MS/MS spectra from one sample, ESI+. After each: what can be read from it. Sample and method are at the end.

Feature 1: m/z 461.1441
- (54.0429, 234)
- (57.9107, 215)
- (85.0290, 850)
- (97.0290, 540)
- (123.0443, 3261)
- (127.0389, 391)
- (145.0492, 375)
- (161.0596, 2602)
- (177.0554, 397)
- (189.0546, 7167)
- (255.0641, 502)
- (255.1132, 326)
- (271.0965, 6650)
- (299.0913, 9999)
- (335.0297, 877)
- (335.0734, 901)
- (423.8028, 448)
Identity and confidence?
Composition C23H25O10+; not identified further. Retention time: 194 s.
Assigned peaks: m/z 299.0913 C17H15O5+ (C6H10O5 lost); m/z 271.0965 C16H15O4+ (C7H10O6 lost); m/z 189.0546 C11H9O3+; m/z 161.0596 C10H9O2+; m/z 123.0443 C7H7O2+; m/z 97.0290 C5H5O2+; m/z 85.0290 C4H5O2+

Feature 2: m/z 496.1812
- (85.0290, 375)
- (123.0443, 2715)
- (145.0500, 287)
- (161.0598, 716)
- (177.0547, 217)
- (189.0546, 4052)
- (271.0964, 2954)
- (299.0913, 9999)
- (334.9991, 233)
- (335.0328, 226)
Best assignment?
C23H30NO11+; most likely C23H26O11 as [M+NH4]+. No structure assigned. Retention time: 214 s.
Assigned peaks: m/z 299.0913 C17H15O5+ (C6H15NO6 lost); m/z 271.0964 C16H15O4+; m/z 189.0546 C11H9O3+; m/z 161.0598 C10H9O2+; m/z 123.0443 C7H7O2+
Ranked candidates for C23H26O11 [M+NH4]+: Nyasicoside, OCC1OC(OC(CC#Cc2ccc(O)c(O)c2)C(O)c2ccc(O)c(O)c2)C(O)C(O)C1O (12%); not listed (88%)

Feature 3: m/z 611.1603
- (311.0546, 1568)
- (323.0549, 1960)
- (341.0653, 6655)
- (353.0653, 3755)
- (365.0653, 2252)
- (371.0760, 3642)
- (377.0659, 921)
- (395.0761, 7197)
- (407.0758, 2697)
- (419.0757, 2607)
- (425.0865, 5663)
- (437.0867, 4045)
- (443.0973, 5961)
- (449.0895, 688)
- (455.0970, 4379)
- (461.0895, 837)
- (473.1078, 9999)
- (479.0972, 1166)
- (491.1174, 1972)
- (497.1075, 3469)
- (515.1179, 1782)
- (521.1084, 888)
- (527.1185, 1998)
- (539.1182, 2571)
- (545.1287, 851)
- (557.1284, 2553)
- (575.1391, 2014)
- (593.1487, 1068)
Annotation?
Composition C27H31O16+; not identified further. Retention time: 216 s.
Assigned peaks: m/z 593.1487 C27H29O15+ (H2O lost); m/z 575.1391 C27H27O14+ (2 H2O lost); m/z 557.1284 C27H25O13+ (3 H2O lost); m/z 545.1287 C26H25O13+ (CH6O3 lost); m/z 539.1182 C27H23O12+ (H8O4 lost); m/z 527.1185 C26H23O12+ (CH8O4 lost); m/z 521.1084 C27H21O11+ (H10O5 lost); m/z 515.1179 C25H23O12+ (C2H8O4 lost); m/z 497.1075 C25H21O11+ (C2H10O5 lost); m/z 491.1174 C23H23O12+ (C4H8O4 lost); m/z 479.0972 C25H19O10+ (C2H12O6 lost); m/z 473.1078 C23H21O11+ (C4H10O5 lost); m/z 461.0895 C25H17O9+ (C2H14O7 lost); m/z 449.0895 C24H17O9+ (C3H14O7 lost); m/z 443.0973 C22H19O10+ (C5H12O6 lost); m/z 371.0760 C19H15O8+; m/z 353.0653 C19H13O7+; m/z 341.0653 C18H13O7+; m/z 323.0549 C18H11O6+; m/z 311.0546 C17H11O6+

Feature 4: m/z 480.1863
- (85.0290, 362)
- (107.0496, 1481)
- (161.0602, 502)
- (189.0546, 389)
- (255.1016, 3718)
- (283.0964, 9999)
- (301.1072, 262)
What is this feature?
C23H30NO10+; most likely C23H26O10 as [M+NH4]+. No structure assigned. Retention time: 218 s.
Assigned peaks: m/z 283.0964 C17H15O4+ (C6H15NO6 lost); m/z 255.1016 C16H15O3+; m/z 161.0602 C10H9O2+; m/z 107.0496 C7H7O+

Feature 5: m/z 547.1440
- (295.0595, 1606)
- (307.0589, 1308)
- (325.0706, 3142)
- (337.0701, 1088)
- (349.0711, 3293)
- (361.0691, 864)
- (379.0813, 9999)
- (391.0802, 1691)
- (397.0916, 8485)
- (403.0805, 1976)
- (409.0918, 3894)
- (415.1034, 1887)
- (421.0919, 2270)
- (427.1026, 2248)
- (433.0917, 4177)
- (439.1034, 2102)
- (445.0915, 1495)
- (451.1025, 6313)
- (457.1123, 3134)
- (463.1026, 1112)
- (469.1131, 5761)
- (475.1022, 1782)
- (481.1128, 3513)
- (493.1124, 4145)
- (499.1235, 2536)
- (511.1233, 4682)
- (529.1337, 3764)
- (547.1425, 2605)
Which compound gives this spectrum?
Composition C26H27O13+; not identified further. Retention time: 241 s.
Assigned peaks: m/z 547.1425 C26H27O13+ precursor; m/z 529.1337 C26H25O12+ (H2O lost); m/z 511.1233 C26H23O11+ (2 H2O lost); m/z 499.1235 C25H23O11+ (CH4O2 lost); m/z 493.1124 C26H21O10+ (3 H2O lost); m/z 481.1128 C25H21O10+ (CH6O3 lost); m/z 475.1022 C26H19O9+ (H8O4 lost); m/z 469.1131 C24H21O10+ (C2H6O3 lost); m/z 463.1026 C25H19O9+ (CH8O4 lost); m/z 457.1123 C23H21O10+ (C3H6O3 lost); m/z 451.1025 C24H19O9+ (C2H8O4 lost); m/z 445.0915 C25H17O8+ (CH10O5 lost); m/z 439.1034 C23H19O9+ (C3H8O4 lost); m/z 433.0917 C24H17O8+ (C2H10O5 lost); m/z 427.1026 C22H19O9+ (C4H8O4 lost); m/z 421.0919 C23H17O8+ (C3H10O5 lost); m/z 415.1034 C21H19O9+ (C5H8O4 lost); m/z 409.0918 C22H17O8+ (C4H10O5 lost); m/z 403.0805 C23H15O7+ (C3H12O6 lost); m/z 397.0916 C21H17O8+ (C5H10O5 lost); m/z 379.0813 C21H15O7+ (C5H12O6 lost); m/z 349.0711 C20H13O6+ (C6H14O7 lost); m/z 337.0701 C19H13O6+; m/z 325.0706 C18H13O6+; m/z 307.0589 C18H11O5+; m/z 295.0595 C17H11O5+

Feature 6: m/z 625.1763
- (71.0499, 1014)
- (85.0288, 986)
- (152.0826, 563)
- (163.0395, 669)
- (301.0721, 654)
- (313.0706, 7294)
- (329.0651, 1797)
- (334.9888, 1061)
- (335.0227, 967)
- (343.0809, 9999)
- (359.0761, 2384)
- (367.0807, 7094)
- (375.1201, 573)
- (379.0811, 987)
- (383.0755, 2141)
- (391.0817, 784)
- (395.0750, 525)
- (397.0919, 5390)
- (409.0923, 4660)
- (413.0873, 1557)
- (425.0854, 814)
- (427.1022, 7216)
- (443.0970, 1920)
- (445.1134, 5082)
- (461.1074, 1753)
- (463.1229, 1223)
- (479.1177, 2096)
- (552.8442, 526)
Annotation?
Composition C28H33O16+; not identified further. Likely class: Flavonoids. Retention time: 244 s.
Assigned peaks: m/z 479.1177 C22H23O12+ (C6H10O4 lost); m/z 463.1229 C22H23O11+ (C6H10O5 lost); m/z 461.1074 C22H21O11+ (C6H12O5 lost); m/z 445.1134 C22H21O10+ (C6H12O6 lost); m/z 443.0970 C22H19O10+ (C6H14O6 lost); m/z 427.1022 C22H19O9+ (C6H14O7 lost); m/z 413.0873 C21H17O9+; m/z 397.0919 C21H17O8+; m/z 383.0755 C20H15O8+; m/z 367.0807 C20H15O7+; m/z 359.0761 C18H15O8+; m/z 343.0809 C18H15O7+; m/z 334.9888 C10H7O13+; m/z 329.0651 C17H13O7+; m/z 313.0706 C17H13O6+; m/z 301.0721 C16H13O6+; m/z 163.0395 C9H7O3+; m/z 85.0288 C4H5O2+; m/z 71.0499 C4H7O+

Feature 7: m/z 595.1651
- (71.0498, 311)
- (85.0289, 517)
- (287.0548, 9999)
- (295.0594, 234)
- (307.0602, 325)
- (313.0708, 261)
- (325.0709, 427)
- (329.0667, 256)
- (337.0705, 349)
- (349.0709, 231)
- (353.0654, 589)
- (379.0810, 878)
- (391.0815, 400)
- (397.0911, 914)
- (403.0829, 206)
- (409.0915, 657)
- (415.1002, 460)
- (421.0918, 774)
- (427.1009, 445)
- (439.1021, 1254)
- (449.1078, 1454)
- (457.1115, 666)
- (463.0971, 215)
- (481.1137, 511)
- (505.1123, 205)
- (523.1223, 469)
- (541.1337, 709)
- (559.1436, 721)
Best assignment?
Composition C27H31O15+; not identified further. Retention time: 259 s.
Assigned peaks: m/z 559.1436 C27H27O13+ (2 H2O lost); m/z 541.1337 C27H25O12+ (3 H2O lost); m/z 523.1223 C27H23O11+ (H8O4 lost); m/z 481.1137 C25H21O10+ (C2H10O5 lost); m/z 457.1115 C23H21O10+ (C4H10O5 lost); m/z 449.1078 C21H21O11+ (C6H10O4 lost); m/z 427.1009 C22H19O9+ (C5H12O6 lost); m/z 397.0911 C21H17O8+ (C6H14O7 lost); m/z 353.0654 C19H13O7+; m/z 325.0709 C18H13O6+; m/z 287.0548 C15H11O6+; m/z 85.0289 C4H5O2+

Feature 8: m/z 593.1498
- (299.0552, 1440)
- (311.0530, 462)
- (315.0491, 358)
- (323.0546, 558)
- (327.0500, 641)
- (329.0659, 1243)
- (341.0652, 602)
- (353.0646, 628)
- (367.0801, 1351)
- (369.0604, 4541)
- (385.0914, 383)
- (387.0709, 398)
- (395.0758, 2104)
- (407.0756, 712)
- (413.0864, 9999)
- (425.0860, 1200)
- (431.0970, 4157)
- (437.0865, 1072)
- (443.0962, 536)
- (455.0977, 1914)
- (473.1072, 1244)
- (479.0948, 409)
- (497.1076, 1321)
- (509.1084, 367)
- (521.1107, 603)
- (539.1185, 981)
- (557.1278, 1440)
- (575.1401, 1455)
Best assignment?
C27H29O15+; most likely C27H28O15 as [M+H]+. No structure assigned. Retention time: 260 s.
Assigned peaks: m/z 575.1401 C27H27O14+ (H2O lost); m/z 557.1278 C27H25O13+ (2 H2O lost); m/z 539.1185 C27H23O12+ (3 H2O lost); m/z 521.1107 C27H21O11+ (H8O4 lost); m/z 497.1076 C25H21O11+ (C2H8O4 lost); m/z 473.1072 C23H21O11+ (C4H8O4 lost); m/z 455.0977 C23H19O10+ (C4H10O5 lost); m/z 443.0962 C22H19O10+ (C5H10O5 lost); m/z 431.0970 C21H19O10+ (C6H10O5 lost); m/z 425.0860 C22H17O9+ (C5H12O6 lost); m/z 413.0864 C21H17O9+ (C6H12O6 lost); m/z 395.0758 C21H15O8+ (C6H14O7 lost); m/z 369.0604 C19H13O8+; m/z 367.0801 C20H15O7+; m/z 353.0646 C19H13O7+; m/z 341.0652 C18H13O7+; m/z 329.0659 C17H13O7+; m/z 327.0500 C17H11O7+; m/z 323.0546 C18H11O6+; m/z 299.0552 C16H11O6+

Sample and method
Organism: Schizachyrium scoparium
Mass spectrometer: Orbitrap Fusion
Setting: botanical garden, adult live plants
Material: flower
Title: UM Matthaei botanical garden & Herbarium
